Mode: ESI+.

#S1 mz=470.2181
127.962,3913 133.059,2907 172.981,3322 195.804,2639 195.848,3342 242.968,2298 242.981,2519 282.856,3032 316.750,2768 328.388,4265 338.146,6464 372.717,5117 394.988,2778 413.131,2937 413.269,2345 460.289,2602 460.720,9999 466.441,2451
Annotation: Not annotated. It comes off at 19.2 min. Collision energy 35.

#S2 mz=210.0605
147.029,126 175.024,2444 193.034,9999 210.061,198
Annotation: Ion formula C6H12NO7+; adduct and structure open. Estimated probability 1.00. It comes off at 15.0 min. Collision energy 35.
Possible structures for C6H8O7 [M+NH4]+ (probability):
  Citric acid, O=C(O)CC(O)(CC(=O)O)C(=O)O 26%
  something else 74%
Peaks:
  210.061 precursor
  193.034 C6H9O7+ (NH3 lost)
  175.024 C6H7O6+ (H2O + NH3 lost)

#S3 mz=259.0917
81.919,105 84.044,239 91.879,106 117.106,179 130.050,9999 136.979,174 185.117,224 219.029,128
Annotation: Ion formula C10H15N2O6+; adduct and structure open. Class: Carboxylic acids and derivatives. Estimated probability 1.00. It comes off at 16.8 min. Collision energy 35.
Peaks:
  130.050 C5H8NO3+

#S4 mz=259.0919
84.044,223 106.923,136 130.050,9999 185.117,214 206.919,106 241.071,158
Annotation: Ion formula C10H15N2O6+; adduct and structure open. Estimated probability 0.99. It comes off at 17.7 min. Collision energy 35.
Peaks:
  130.050 C5H8NO3+

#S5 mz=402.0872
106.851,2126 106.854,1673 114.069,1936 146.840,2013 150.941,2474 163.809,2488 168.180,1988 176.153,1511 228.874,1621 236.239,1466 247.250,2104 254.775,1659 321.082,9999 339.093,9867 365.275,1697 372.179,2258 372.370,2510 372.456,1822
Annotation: Unknown. It comes off at 15.0 min. Collision energy 35.

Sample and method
Listed for the study as a whole: Petroselinum crispum, blank sample
Mass spectrometer: LTQ-FT (Thermo Fisher Scientific)
Sample: cultivar: Paramount; treatment: cultivation shelf grown; organism: Petroselinum crispum; tissue: root
Project: LC-MS analysis of parsley
Accession: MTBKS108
